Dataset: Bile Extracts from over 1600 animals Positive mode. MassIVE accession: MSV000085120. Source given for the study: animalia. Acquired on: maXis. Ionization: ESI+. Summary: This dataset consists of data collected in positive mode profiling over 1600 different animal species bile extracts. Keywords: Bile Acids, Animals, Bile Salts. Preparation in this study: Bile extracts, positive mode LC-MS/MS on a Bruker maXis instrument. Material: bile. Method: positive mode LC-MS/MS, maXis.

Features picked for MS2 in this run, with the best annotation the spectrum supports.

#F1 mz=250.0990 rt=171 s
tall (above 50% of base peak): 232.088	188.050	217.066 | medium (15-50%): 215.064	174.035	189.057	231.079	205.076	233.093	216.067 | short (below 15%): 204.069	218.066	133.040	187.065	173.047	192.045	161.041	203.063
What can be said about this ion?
Formula only (level 4): C12H15N3OS, [M+H]+.
Assigned peaks: m/z 133.040 C7H5N2O+; m/z 161.041 C10H9S+ (loss of C2H7N3O); m/z 174.035 C10H8NS+ (loss of C2H8N2O); m/z 188.050 C11H10NS+ (loss of CH6N2O); m/z 192.045 C10H10NOS+ (loss of C2H6N2); m/z 203.063 C11H11N2S+ (loss of CH5NO); m/z 205.076 C11H13N2S+ (loss of CH3NO); m/z 215.064 C12H11N2S+ (loss of H2O + NH3); m/z 232.088 C12H14N3S+ (loss of H2O)

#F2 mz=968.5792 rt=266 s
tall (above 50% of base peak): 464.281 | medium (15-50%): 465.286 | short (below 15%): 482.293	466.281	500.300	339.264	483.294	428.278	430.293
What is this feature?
No annotation.

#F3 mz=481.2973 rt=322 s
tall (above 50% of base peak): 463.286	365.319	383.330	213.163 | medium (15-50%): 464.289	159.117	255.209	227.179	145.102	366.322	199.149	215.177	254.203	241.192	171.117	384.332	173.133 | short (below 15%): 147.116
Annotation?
Level 3: related to the [M+H-2H2O]+ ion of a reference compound, CC(CCCC(C)(O)COS(=O)(=O)O)C1CCC2C3C(O)CC4CC(O)CCC4(C)C3CC(O)C12C, with -O (-15.9949 Da). Ion formula C27H45O5S+. The scaffold is a hypothesis.
Assigned peaks: m/z 145.102 C11H13+; m/z 147.116 C11H15+; m/z 159.117 C12H15+; m/z 171.117 C13H15+; m/z 173.133 C10H21S+; m/z 199.149 C12H23S+; m/z 213.163 C16H21+; m/z 215.177 C16H23+; m/z 227.179 C17H23+; m/z 241.192 C18H25+; m/z 255.209 C19H27+; m/z 365.319 C24H45S+; m/z 383.330 C27H43O+ (loss of H2O4S); m/z 463.286 C27H43O4S+ (loss of H2O)

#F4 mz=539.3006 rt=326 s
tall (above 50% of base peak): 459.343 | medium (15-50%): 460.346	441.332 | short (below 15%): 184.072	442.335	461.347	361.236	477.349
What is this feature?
Ion C27H48NaO7S+, likely [M+Na]+ of C27H48O7S; structure open. Likely class: Steroids and steroid derivatives. Confidence 0.96.
Assigned peaks: m/z 441.332 C27H46NaO3+ (loss of H2O4S); m/z 459.343 C27H48NaO4+ (loss of SO3)

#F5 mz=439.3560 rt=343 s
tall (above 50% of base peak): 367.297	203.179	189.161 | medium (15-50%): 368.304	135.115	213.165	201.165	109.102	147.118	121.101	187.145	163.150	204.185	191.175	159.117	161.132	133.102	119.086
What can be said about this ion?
Composition C30H47O2+; not identified further. Confidence 0.99.
Assigned peaks: m/z 109.102 C8H13+; m/z 119.086 C9H11+; m/z 121.101 C9H13+; m/z 133.102 C10H13+; m/z 135.115 C10H15+; m/z 159.117 C12H15+; m/z 161.132 C12H17+; m/z 189.161 C14H21+; m/z 203.179 C15H23+; m/z 367.297 C26H39O+ (loss of C4H8O)

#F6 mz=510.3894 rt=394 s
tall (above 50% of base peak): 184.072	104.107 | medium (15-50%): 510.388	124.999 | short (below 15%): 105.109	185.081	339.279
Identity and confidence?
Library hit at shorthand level: LPC O-18:0 | C26H56NO6P | [M+H]+.
Assigned peaks: m/z 104.107 C5H14NO+; m/z 124.999 C2H6O4P+; m/z 184.072 C5H15NO4P+; m/z 510.388 precursor

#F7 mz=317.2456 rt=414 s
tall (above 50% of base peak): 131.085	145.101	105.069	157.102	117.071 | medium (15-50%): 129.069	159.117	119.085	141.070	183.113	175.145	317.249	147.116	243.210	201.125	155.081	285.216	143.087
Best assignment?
Composition C21H33O2+; not identified further. Confidence 0.99.
Assigned peaks: m/z 105.069 C8H9+; m/z 117.071 C9H9+; m/z 119.085 C9H11+; m/z 129.069 C10H9+; m/z 131.085 C10H11+; m/z 141.070 C11H9+; m/z 145.101 C11H13+; m/z 147.116 C11H15+; m/z 159.117 C12H15+; m/z 201.125 C14H17O+; m/z 243.210 C18H27+ (loss of C3H6O2); m/z 317.249 precursor

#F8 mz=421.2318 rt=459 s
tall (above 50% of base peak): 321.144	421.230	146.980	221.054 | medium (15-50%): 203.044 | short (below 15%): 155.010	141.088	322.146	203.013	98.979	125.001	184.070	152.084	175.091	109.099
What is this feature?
Ion C18H39NaO7P+, likely [M+Na]+ of C18H39O7P; structure open. Likely class: Organic phosphoric acids and derivatives. Confidence 0.97.
Possible structures for C18H39O7P [M+Na]+ (probability): Tri(butoxyethyl)phosphate, CCCCOCCOP(=O)(OCCOCCCC)OCCOCCCC: 0.17; other: 0.83
Assigned peaks: m/z 141.088 C6H14NaO2+; m/z 146.980 C2H5NaO4P+; m/z 321.144 C12H27NaO6P+; m/z 421.230 precursor

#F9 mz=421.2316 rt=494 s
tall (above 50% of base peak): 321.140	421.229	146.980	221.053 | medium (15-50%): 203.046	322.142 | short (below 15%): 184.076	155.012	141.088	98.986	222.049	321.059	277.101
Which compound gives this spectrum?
Ion C18H39NaO7P+, likely [M+Na]+ of C18H39O7P; structure open. Likely class: Organic phosphoric acids and derivatives. Confidence 0.97.
Possible structures for C18H39O7P [M+Na]+ (probability): Tri(butoxyethyl)phosphate, CCCCOCCOP(=O)(OCCOCCCC)OCCOCCCC: 0.17; other: 0.83
Assigned peaks: m/z 141.088 C6H14NaO2+; m/z 146.980 C2H5NaO4P+; m/z 221.053 C6H15NaO5P+; m/z 321.140 C12H27NaO6P+; m/z 421.229 precursor

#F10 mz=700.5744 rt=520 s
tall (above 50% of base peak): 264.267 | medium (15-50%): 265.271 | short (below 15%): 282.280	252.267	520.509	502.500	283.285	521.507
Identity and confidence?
C40H77NO8, seen as [M+H]+: HexCer 18:1;O2/16:0.
Assigned peaks: m/z 252.267 C17H34N+; m/z 264.267 C18H34N+; m/z 282.280 C18H36NO+; m/z 502.500 C34H64NO+; m/z 520.509 C34H66NO2+

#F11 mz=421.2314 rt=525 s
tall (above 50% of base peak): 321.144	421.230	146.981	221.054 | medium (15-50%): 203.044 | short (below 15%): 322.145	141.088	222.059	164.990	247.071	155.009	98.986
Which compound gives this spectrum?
Composition C18H39NaO7P+; not identified further. Likely class: Organic phosphoric acids and derivatives. Confidence 1.00.
Assigned peaks: m/z 141.088 C6H14NaO2+; m/z 146.981 C2H5NaO4P+; m/z 321.144 C12H27NaO6P+; m/z 421.230 precursor

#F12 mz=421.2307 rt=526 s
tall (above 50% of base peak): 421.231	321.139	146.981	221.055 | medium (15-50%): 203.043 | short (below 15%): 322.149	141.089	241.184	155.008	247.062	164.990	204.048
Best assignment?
Composition C18H39NaO7P+; not identified further. Confidence 1.00.
Assigned peaks: m/z 141.089 C6H14NaO2+; m/z 146.981 C2H5NaO4P+; m/z 203.043 C6H13NaO4P+; m/z 321.139 C12H27NaO6P+; m/z 421.231 precursor

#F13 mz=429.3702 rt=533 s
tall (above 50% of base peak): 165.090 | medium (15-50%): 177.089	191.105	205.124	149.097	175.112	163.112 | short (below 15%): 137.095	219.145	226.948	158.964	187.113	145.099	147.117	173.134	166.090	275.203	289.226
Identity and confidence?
Composition C29H49O2+; not identified further. Confidence 0.96.
Assigned peaks: m/z 137.095 C9H13O+; m/z 145.099 C11H13+; m/z 147.117 C11H15+; m/z 163.112 C11H15O+; m/z 165.090 C10H13O2+; m/z 175.112 C12H15O+; m/z 177.089 C11H13O2+; m/z 191.105 C12H15O2+

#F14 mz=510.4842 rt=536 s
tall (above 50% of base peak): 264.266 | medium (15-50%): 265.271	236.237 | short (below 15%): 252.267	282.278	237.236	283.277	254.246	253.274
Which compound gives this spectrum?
Lipid: Cer 18:1;O2/14:0 (C32H63NO3, [M+H]+).
Assigned peaks: m/z 236.237 C16H30N+; m/z 252.267 C17H34N+; m/z 264.266 C18H34N+; m/z 282.278 C18H36NO+

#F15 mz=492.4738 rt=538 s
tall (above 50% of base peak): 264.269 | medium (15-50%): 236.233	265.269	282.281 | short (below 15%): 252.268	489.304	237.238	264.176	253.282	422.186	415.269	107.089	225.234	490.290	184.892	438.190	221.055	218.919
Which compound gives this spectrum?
ceramide; Cer 32:1;O2; C32H63NO3; [M+H-H2O]+.
Assigned peaks: m/z 252.268 C17H34N+; m/z 264.269 C18H34N+

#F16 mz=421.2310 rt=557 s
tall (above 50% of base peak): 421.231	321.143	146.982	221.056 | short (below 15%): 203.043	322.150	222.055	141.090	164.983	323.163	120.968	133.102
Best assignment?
Ion C18H39NaO7P+, likely [M+Na]+ of C18H39O7P; structure open. Confidence 0.98.
Possible structures for C18H39O7P [M+Na]+ (probability): Tri(butoxyethyl)phosphate, CCCCOCCOP(=O)(OCCOCCCC)OCCOCCCC: 0.17; other: 0.83
Assigned peaks: m/z 141.090 C8H13O2+; m/z 203.043 C6H13NaO4P+; m/z 321.143 C12H27NaO6P+; m/z 421.231 precursor

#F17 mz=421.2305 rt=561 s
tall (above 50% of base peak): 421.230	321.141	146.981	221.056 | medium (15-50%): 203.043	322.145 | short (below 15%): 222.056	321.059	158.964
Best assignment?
Ion C18H39NaO7P+, likely [M+Na]+ of C18H39O7P; structure open. Likely class: Organic phosphoric acids and derivatives. Confidence 0.98.
Possible structures for C18H39O7P [M+Na]+ (probability): Tri(butoxyethyl)phosphate, CCCCOCCOP(=O)(OCCOCCCC)OCCOCCCC: 0.17; other: 0.83
Assigned peaks: m/z 146.981 C2H5NaO4P+; m/z 203.043 C6H13NaO4P+; m/z 321.141 C12H27NaO6P+; m/z 421.230 precursor

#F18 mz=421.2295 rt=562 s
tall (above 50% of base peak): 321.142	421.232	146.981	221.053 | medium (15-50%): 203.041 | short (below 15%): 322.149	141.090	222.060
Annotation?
Ion C18H39NaO7P+, likely [M+Na]+ of C18H39O7P; structure open. Likely class: Organic phosphoric acids and derivatives. Confidence 0.99.
Possible structures for C18H39O7P [M+Na]+ (probability): Tri(butoxyethyl)phosphate, CCCCOCCOP(=O)(OCCOCCCC)OCCOCCCC: 0.17; other: 0.83
Assigned peaks: m/z 141.090 C8H13O2+; m/z 146.981 C2H5NaO4P+; m/z 203.041 C6H13NaO4P+; m/z 221.053 C6H15NaO5P+; m/z 321.142 C12H27NaO6P+; m/z 421.232 precursor

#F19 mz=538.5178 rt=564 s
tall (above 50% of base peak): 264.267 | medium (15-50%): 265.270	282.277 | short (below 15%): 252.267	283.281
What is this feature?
Level 3: Cer 18:1;O2/16:0 | C34H67NO3 | [M+H]+.
Assigned peaks: m/z 252.267 C17H34N+; m/z 264.267 C18H34N+; m/z 282.277 C18H36NO+

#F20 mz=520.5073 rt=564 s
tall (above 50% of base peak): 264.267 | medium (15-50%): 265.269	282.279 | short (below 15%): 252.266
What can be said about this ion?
Head-group and chain ions give ceramide: Cer 18:1;O2/16:0, C34H67NO3, [M+H-H2O]+.
Assigned peaks: m/z 252.266 C17H34N+; m/z 264.267 C18H34N+; m/z 282.279 C18H36NO+

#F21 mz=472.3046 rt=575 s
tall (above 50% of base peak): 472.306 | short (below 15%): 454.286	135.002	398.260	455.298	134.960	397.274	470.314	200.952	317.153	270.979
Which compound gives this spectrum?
Not annotated.

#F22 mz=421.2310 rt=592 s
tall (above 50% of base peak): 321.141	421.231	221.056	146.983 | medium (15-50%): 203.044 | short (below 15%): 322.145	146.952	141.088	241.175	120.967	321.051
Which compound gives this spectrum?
Ion C18H39NaO7P+, likely [M+Na]+ of C18H39O7P; structure open. Likely class: Organic phosphoric acids and derivatives. Confidence 0.98.
Possible structures for C18H39O7P [M+Na]+ (probability): Tri(butoxyethyl)phosphate, CCCCOCCOP(=O)(OCCOCCCC)OCCOCCCC: 0.17; other: 0.83
Assigned peaks: m/z 141.088 C6H14NaO2+; m/z 146.983 C4H4O4P+; m/z 321.141 C12H27NaO6P+; m/z 421.231 precursor

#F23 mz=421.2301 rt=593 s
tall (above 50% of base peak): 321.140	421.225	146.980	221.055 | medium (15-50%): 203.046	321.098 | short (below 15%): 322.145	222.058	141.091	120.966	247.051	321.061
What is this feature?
Putatively Tri(butoxyethyl)phosphate (C18H39O7P, [M+Na]+): CCCCOCCOP(=O)(OCCOCCCC)OCCOCCCC.
Assigned peaks: m/z 141.091 C8H13O2+; m/z 146.980 C2H5NaO4P+; m/z 321.140 C12H27NaO6P+

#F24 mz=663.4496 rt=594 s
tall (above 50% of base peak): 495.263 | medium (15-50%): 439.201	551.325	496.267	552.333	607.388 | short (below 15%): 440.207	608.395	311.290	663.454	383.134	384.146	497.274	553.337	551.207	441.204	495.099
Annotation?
[M+H]+ of Tris(2,4-di-tert-butylphenyl)phosphate (C42H63O4P); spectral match. CC(C)(C)c1ccc(OP(=O)(Oc2ccc(C(C)(C)C)cc2C(C)(C)C)Oc2ccc(C(C)(C)C)cc2C(C)(C)C)c(C(C)(C)C)c1. Compound class: Organic acids and derivatives > Organic phosphoric acids and derivatives.
Assigned peaks: m/z 439.201 C26H32O4P+; m/z 495.263 C30H40O4P+; m/z 497.274 C30H42O4P+; m/z 551.325 C34H48O4P+; m/z 607.388 C38H56O4P+ (loss of C4H8)

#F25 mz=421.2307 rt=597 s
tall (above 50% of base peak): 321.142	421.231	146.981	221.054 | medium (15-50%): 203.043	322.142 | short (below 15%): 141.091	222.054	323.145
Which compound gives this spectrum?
Ion C18H39NaO7P+, likely [M+Na]+ of C18H39O7P; structure open. Likely class: Organic phosphoric acids and derivatives. Confidence 0.99.
Possible structures for C18H39O7P [M+Na]+ (probability): Tri(butoxyethyl)phosphate, CCCCOCCOP(=O)(OCCOCCCC)OCCOCCCC: 0.17; other: 0.83
Assigned peaks: m/z 141.091 C8H13O2+; m/z 146.981 C2H5NaO4P+; m/z 203.043 C6H13NaO4P+; m/z 321.142 C12H27NaO6P+; m/z 421.231 precursor

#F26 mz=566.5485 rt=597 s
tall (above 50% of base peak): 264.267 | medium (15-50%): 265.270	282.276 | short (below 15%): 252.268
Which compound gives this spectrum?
Head-group and chain ions give ceramide: Cer 18:1;O2/18:0, C36H71NO3, [M+H]+.
Assigned peaks: m/z 252.268 C17H34N+; m/z 264.267 C18H34N+; m/z 282.276 C18H36NO+

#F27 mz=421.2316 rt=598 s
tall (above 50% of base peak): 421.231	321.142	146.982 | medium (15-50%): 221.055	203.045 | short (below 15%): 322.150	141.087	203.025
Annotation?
Ion C18H39NaO7P+, likely [M+Na]+ of C18H39O7P; structure open. Likely class: Organic phosphoric acids and derivatives. Confidence 0.99.
Possible structures for C18H39O7P [M+Na]+ (probability): Tri(butoxyethyl)phosphate, CCCCOCCOP(=O)(OCCOCCCC)OCCOCCCC: 0.17; other: 0.83
Assigned peaks: m/z 141.087 C6H14NaO2+; m/z 146.982 C2H5NaO4P+; m/z 321.142 C12H27NaO6P+; m/z 421.231 precursor

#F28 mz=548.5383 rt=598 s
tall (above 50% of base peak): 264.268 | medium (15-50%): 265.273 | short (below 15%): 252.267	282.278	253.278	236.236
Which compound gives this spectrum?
Head-group and chain ions give ceramide: Cer 18:1;O2/18:0, C36H71NO3, [M+H-H2O]+.
Assigned peaks: m/z 252.267 C17H34N+; m/z 264.268 C18H34N+; m/z 282.278 C18H36NO+

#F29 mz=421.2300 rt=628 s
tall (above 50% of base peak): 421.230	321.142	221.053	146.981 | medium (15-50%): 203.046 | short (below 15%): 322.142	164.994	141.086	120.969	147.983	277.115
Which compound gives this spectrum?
Ion C18H39NaO7P+, likely [M+Na]+ of C18H39O7P; structure open. Confidence 0.98.
Possible structures for C18H39O7P [M+Na]+ (probability): Tri(butoxyethyl)phosphate, CCCCOCCOP(=O)(OCCOCCCC)OCCOCCCC: 0.17; other: 0.83
Assigned peaks: m/z 146.981 C2H5NaO4P+; m/z 221.053 C6H15NaO5P+; m/z 321.142 C12H27NaO6P+; m/z 421.230 precursor
